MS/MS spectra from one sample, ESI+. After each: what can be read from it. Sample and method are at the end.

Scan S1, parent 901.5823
247.3034 , 3.4
485.2330 , 17.2
486.2113 , 4.4
503.2437 , 10.4
513.2274 , 5.3
515.2421 , 16.5
521.2537 , 5.1 "C32H33N4O3+"
531.2388 , 58.4 "C33H31N4O3+"
541.2204 , 4.8
549.2513 , 5.5
559.2345 , 24.2 "C34H31N4O4+"
563.2643 , 66.4 "C34H35N4O4+"
591.2595 , 100.0 "C35H35N4O5+"
622.2790 , 8.8
623.2850 , 60.4 "C36H39N4O6+"
901.5765 , 15.2 "C56H77N4O6+ (precursor)"
Annotation: C56H77N4O6+; most likely C56H76N4O6 as [M+H]+. No structure assigned. Likely class: Tetrapyrroles and derivatives. Estimated probability 0.94. It comes off at 688 s.

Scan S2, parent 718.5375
81.0701 , 11.0 "C6H9+"
83.0856 , 14.0 "C6H11+"
85.1014 , 3.0
93.0697 , 4.1 "C7H9+"
95.0855 , 21.4 "C7H11+"
97.1011 , 8.4 "C7H13+"
109.1009 , 13.2 "C8H13+"
121.1013 , 3.1
123.1169 , 4.0
135.1169 , 4.4 "C10H15+"
136.1366 , 2.9
156.0334 , 3.0
184.0731 , 13.1 "C5H15NO4P+"
265.2538 , 3.2
314.0257 , 3.3
320.0887 , 3.1
577.5183 , 100.0 "C37H69O4+ (loss of C2H8NO4P)"
628.6941 , 3.8
Annotation: Composition C39H77NO8P+; not identified further. Likely class: Glycerophospholipids. Estimated probability 1.00. It comes off at 567 s.

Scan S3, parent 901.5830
457.2358 , 2.1
459.2147 , 5.8
475.2104 , 5.5
485.2332 , 14.8
486.2025 , 5.2 "C28H28N3O5+"
487.2477 , 2.6
503.2447 , 10.9
513.2261 , 2.8
515.2443 , 20.8
521.2560 , 2.1
531.2387 , 63.2 "C33H31N4O3+"
541.2250 , 4.5
548.2380 , 2.8
549.2471 , 4.2 "C33H33N4O4+"
559.2333 , 25.8 "C34H31N4O4+"
563.2648 , 57.1 "C34H35N4O4+"
590.2501 , 3.3
591.2595 , 100.0 "C35H35N4O5+"
622.2767 , 8.6
623.2857 , 39.8 "C36H39N4O6+"
869.5552 , 4.0
901.5792 , 10.3 "C56H77N4O6+ (precursor)"
Annotation: C56H77N4O6+; most likely C56H76N4O6 as [M+H]+. No structure assigned. Likely class: Tetrapyrroles and derivatives. Estimated probability 0.94. It comes off at 683 s.

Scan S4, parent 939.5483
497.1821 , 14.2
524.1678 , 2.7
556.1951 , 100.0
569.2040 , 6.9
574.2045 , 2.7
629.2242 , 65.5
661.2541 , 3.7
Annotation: Not annotated. It comes off at 578 s.

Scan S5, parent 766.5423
75.9756 , 6.1
81.0701 , 9.8 "C6H9+"
95.0852 , 10.9 "C7H11+"
120.9659 , 20.5
141.9648 , 6.7
157.1823 , 6.5
164.0086 , 32.7
184.0732 , 11.3 "C5H15NO4P+"
220.9607 , 5.7
236.1486 , 37.1 "C10H22NO5+"
247.8341 , 6.3
261.3052 , 7.0
500.3903 , 7.4
502.4133 , 7.7
577.5165 , 24.7 "C37H69O4+ (loss of C6H8NO4P)"
590.5121 , 42.7 "C37H68NO4+ (loss of C6H9O4P)"
603.5347 , 12.2 "C39H71O4+ (loss of C4H6NO4P)"
625.5168 , 18.1
724.0222 , 7.0
766.5394 , 100.0 "C43H77NO8P+ (precursor)"
Annotation: Precursor ion composition C43H77NO8P+; no structure assigned. It comes off at 570 s.

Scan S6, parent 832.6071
117.0596 , 3.4
144.1020 , 8.0 "C7H14NO2+"
162.1126 , 5.4 "C7H16NO3+"
236.1490 , 100.0 "C10H22NO5+"
324.9325 , 4.4
459.9452 , 4.3
502.3541 , 17.4 "C30H48NO5+"
520.3638 , 44.5 "C30H50NO6+"
530.3807 , 8.5
548.3954 , 13.8 "C32H54NO6+"
832.6053 , 77.7 "C52H82NO7+ (precursor)"
Annotation: DGTS 42:10, C52H81NO7, [M+H]+; DGTS or DGTA betaine lipid by its class-specific fragments. It comes off at 609 s.

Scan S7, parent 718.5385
81.0700 , 17.5 "C6H9+"
83.0857 , 14.6 "C6H11+"
85.1012 , 7.8 "C6H13+"
92.9373 , 4.1
95.0855 , 18.9 "C7H11+"
97.1011 , 8.5 "C7H13+"
100.8659 , 3.9
109.1011 , 9.4 "C8H13+"
121.1012 , 6.9 "C9H13+"
184.0734 , 15.5 "C5H15NO4P+"
199.0007 , 4.3 "C4H8O7P+"
265.2534 , 6.6 "C18H33O+"
577.5182 , 100.0 "C37H69O4+ (loss of C2H8NO4P)"
Annotation: Composition C39H77NO8P+; not identified further. Likely class: Glycerophospholipids. Estimated probability 1.00. It comes off at 574 s.

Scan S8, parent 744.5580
81.0699 , 23.9 "C6H9+"
83.0855 , 18.0 "C6H11+"
93.0699 , 7.1 "C7H9+"
95.0855 , 33.9 "C7H11+"
97.1012 , 17.7 "C7H13+"
107.0855 , 7.7 "C8H11+"
109.1012 , 14.8 "C8H13+"
121.1010 , 12.0 "C9H13+"
123.1166 , 5.8 "C9H15+"
135.1166 , 10.7 "C10H15+"
149.1321 , 5.5 "C11H17+"
184.0732 , 23.7 "C9H12O4+•"
244.2273 , 13.1 "C14H30NO2+"
306.3147 , 27.8 "C21H40N+"
308.2931 , 6.5
324.3258 , 24.5 "C21H42NO+"
339.2885 , 6.5 "C21H39O3+"
532.5095 , 6.7 "C35H66NO2+"
550.5181 , 100.0 "C35H68NO3+ (loss of C6H10O7)"
568.5281 , 14.5 "C35H70NO4+ (loss of C6H8O6)"
603.5342 , 94.9 "C39H71O4+ (loss of C2H7NO6)"
726.5428 , 5.2
Annotation: Composition C41H78NO10+; not identified further. Likely class: Sphingolipids. Estimated probability 0.97. It comes off at 569 s.

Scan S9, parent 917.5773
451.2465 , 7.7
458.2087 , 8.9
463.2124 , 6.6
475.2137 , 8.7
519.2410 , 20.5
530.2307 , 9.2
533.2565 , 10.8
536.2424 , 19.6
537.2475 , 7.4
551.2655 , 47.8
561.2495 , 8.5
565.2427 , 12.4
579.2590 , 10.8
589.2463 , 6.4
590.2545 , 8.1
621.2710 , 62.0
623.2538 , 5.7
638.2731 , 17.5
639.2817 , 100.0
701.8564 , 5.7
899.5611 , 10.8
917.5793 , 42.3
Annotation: No confident match or formula. It comes off at 646 s.

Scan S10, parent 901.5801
91.8695 , 4.9
183.1687 , 2.8
314.8182 , 3.6
459.2167 , 3.7
485.2315 , 15.5
503.2412 , 8.9 "C31H35O6+"
515.2433 , 23.0
531.2380 , 63.3 "C33H31N4O3+"
548.2371 , 3.6
549.2437 , 4.7
559.2334 , 23.5 "C34H31N4O4+"
563.2648 , 39.8 "C34H35N4O4+"
565.2430 , 9.8 "C33H33N4O5+"
576.3097 , 3.5
591.2600 , 100.0 "C35H35N4O5+"
622.2784 , 3.6
623.2859 , 16.2 "C36H39N4O6+"
625.2637 , 8.1
869.5453 , 6.1
Annotation: C56H77N4O6+; most likely C56H76N4O6 as [M+H]+. No structure assigned. Likely class: Tetrapyrroles and derivatives. Estimated probability 0.93. It comes off at 665 s.

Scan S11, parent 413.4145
81.0700 , 26.0 "C6H9+"
83.0855 , 18.1 "C6H11+"
93.0698 , 11.8 "C7H9+"
95.0855 , 43.3 "C7H11+"
97.1014 , 14.6 "C7H13+"
107.0855 , 26.0 "C8H11+"
109.1012 , 44.4 "C8H13+"
111.1168 , 11.3 "C8H15+"
121.1012 , 24.2 "C9H13+"
123.1167 , 27.1 "C9H15+"
125.1323 , 7.7 "C9H17+"
133.1010 , 3.6
135.1169 , 26.4 "C10H15+"
137.1326 , 11.3 "C10H17+"
149.1323 , 39.0 "C11H17+"
163.1481 , 100.0 "C12H19+"
177.1641 , 18.4 "C13H21+"
191.1791 , 64.9 "C14H23+"
219.2104 , 4.4 "C16H27+ (loss of C14H26)"
331.3341 , 5.2
357.3542 , 4.7
413.4140 , 77.2 "C30H53+ (precursor)"
Annotation: Composition C30H53+; not identified further. Estimated probability 0.94. It comes off at 557 s.

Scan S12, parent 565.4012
93.0698 , 3.5 "C7H9+"
95.0855 , 5.9 "C7H11+"
105.0700 , 8.8 "C8H9+"
107.0855 , 4.1 "C8H11+"
119.0852 , 12.9 "C9H11+"
121.1012 , 5.8 "C9H13+"
133.0646 , 100.0 "C9H9O+"
133.1010 , 5.7 "C10H13+"
137.0959 , 5.7 "C9H13O+"
139.1115 , 5.6 "C9H15O+"
145.1010 , 9.6 "C11H13+"
147.1170 , 5.2 "C11H15+"
157.1013 , 6.5 "C12H13+"
159.1166 , 6.1 "C12H15+"
169.1013 , 4.7 "C13H13+"
171.1164 , 3.3 "C13H15+"
185.1327 , 5.6 "C14H17+"
197.1321 , 3.3 "C15H17+"
203.1428 , 41.4 "C14H19O+"
209.1324 , 4.9 "C16H17+"
215.1429 , 6.8 "C15H19O+"
223.1460 , 3.2
Annotation: C40H52O2, seen as [M+H]+. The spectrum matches Canthaxanthin (Euglenanone), CC(C=CC=C(C)C=CC1=C(C)C(=O)CCC1(C)C)=CC=CC=C(C)C=CC=C(C)C=CC1=C(C)C(=O)CCC1(C)C (MSI level 2). Class: Lipids and lipid-like molecules / Prenol lipids. It comes off at 592 s.

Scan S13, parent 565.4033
93.0699 , 3.8 "C7H9+"
95.0854 , 7.1 "C7H11+"
105.0697 , 6.8 "C8H9+"
107.0856 , 4.3 "C8H11+"
119.0854 , 10.7 "C9H11+"
121.1011 , 3.9 "C9H13+"
133.0648 , 100.0 "C9H9O+"
133.1012 , 4.2 "C10H13+"
139.1118 , 5.9 "C9H15O+"
145.1013 , 4.1 "C11H13+"
147.1167 , 6.9 "C11H15+"
157.1013 , 8.9 "C12H13+"
159.1170 , 4.2 "C12H15+"
170.1091 , 3.4
185.1326 , 9.0 "C14H17+"
187.1477 , 3.4 "C14H19+"
191.1432 , 4.8 "C13H19O+"
197.1327 , 3.7 "C15H17+"
203.1429 , 56.9 "C14H19O+"
209.1330 , 5.3 "C16H17+"
215.1425 , 6.2 "C15H19O+"
429.3322 , 3.8
Annotation: Neutral formula C40H52O2 ([M+H]+); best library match Canthaxanthin (Euglenanone), SMILES CC(C=CC=C(C)C=CC1=C(C)C(=O)CCC1(C)C)=CC=CC=C(C)C=CC=C(C)C=CC1=C(C)C(=O)CCC1(C)C. Isomers are not excluded. (Lipids and lipid-like molecules / Prenol lipids). It comes off at 604 s.

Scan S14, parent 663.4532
86.1210 , 2.2
184.0335 , 2.4
327.0776 , 24.8
383.1403 , 45.6 "C22H24O4P+"
439.2022 , 64.1 "C26H32O4P+"
493.0125 , 3.4
495.2657 , 100.0 "C30H40O4P+ (loss of C12H24)"
551.3271 , 50.1 "C34H48O4P+ (loss of C8H16)"
582.1415 , 2.5
607.3913 , 29.6 "C38H56O4P+ (loss of C4H8)"
660.6835 , 2.8
663.4629 , 5.1
Annotation: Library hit: Tris(2,4-di-tert-butylphenyl)phosphate; C42H63O4P; [M+H]+; CC(C)(C)c1ccc(OP(=O)(Oc2ccc(C(C)(C)C)cc2C(C)(C)C)Oc2ccc(C(C)(C)C)cc2C(C)(C)C)c(C(C)(C)C)c1. A positional isomer or stereoisomer could give the same spectrum. (Organic acids and derivatives > Organic phosphoric acids and derivatives). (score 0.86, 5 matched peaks). It comes off at 705 s.

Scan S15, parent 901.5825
459.2172 , 3.4
475.2123 , 2.9
485.2338 , 12.6
486.2079 , 2.9
487.2510 , 2.1
503.2441 , 8.2
513.2282 , 3.3
515.2437 , 15.3
531.2385 , 54.8 "C33H31N4O3+"
541.2210 , 3.7
548.2410 , 2.8
549.2483 , 2.9
559.2330 , 20.0 "C34H31N4O4+"
563.2646 , 39.0 "C34H35N4O4+"
590.2531 , 3.2
591.2596 , 100.0 "C35H35N4O5+"
622.2791 , 6.5
623.2855 , 22.4 "C36H39N4O6+"
869.5593 , 4.3 "C55H73N4O5+ (loss of CH4O)"
901.5825 , 5.3 "C56H77N4O6+ (precursor)"
Annotation: C56H77N4O6+; most likely C56H76N4O6 as [M+H]+. No structure assigned. Likely class: Tetrapyrroles and derivatives. Estimated probability 0.94. It comes off at 672 s.

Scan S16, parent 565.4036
81.0698 , 3.4 "C6H9+"
95.0855 , 6.4 "C7H11+"
105.0699 , 6.9 "C8H9+"
119.0855 , 13.3 "C9H11+"
121.1009 , 4.3 "C9H13+"
133.0646 , 100.0 "C9H9O+"
133.1010 , 4.2 "C10H13+"
137.0961 , 3.7 "C9H13O+"
139.1117 , 6.3 "C9H15O+"
143.0856 , 3.1 "C11H11+"
145.1010 , 4.9 "C11H13+"
147.1167 , 6.3 "C11H15+"
157.1010 , 7.9 "C12H13+"
159.1169 , 4.4 "C12H15+"
161.0960 , 3.1 "C11H13O+"
173.1324 , 3.2 "C13H17+"
185.1322 , 8.8 "C14H17+"
191.1430 , 3.4 "C13H19O+"
197.1320 , 3.4 "C15H17+"
203.1429 , 52.5 "C14H19O+"
209.1317 , 3.4 "C16H17+"
215.1433 , 6.5 "C15H19O+"
Annotation: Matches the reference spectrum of Canthaxanthin (Euglenanone). Formula C40H52O2, ion [M+H]+, structure CC(C=CC=C(C)C=CC1=C(C)C(=O)CCC1(C)C)=CC=CC=C(C)C=CC=C(C)C=CC1=C(C)C(=O)CCC1(C)C. Compound class: Lipids and lipid-like molecules / Prenol lipids. It comes off at 599 s.

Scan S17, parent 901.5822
457.2391 , 2.8
459.2177 , 4.7
463.5321 , 2.3
468.2152 , 2.2
485.2319 , 11.3
503.2454 , 8.7
513.2275 , 2.6
515.2417 , 16.0
531.2381 , 51.2 "C33H31N4O3+"
531.3189 , 2.9
549.2495 , 3.9
559.2349 , 23.7
563.2645 , 40.2 "C34H35N4O4+"
590.2511 , 3.6
591.2600 , 100.0 "C35H35N4O5+"
622.2793 , 5.3
623.2870 , 16.7 "C36H39N4O6+"
869.5585 , 3.9
901.5917 , 6.2 "C56H77N4O6+ (precursor)"
Annotation: C56H77N4O6+; most likely C56H76N4O6 as [M+H]+. No structure assigned. Likely class: Tetrapyrroles and derivatives. Estimated probability 0.94. It comes off at 667 s.

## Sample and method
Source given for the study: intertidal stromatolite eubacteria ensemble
MS platform: Q Exactive
Preparation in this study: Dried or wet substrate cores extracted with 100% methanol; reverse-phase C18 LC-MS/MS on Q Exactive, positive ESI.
Sample: extract: methanol (100%); core depth: top; material: stromatolite substrate core; setting: Middle of pool; time: day 1; method: C18 reverse phase, positive ESI, Q Exactive
Project: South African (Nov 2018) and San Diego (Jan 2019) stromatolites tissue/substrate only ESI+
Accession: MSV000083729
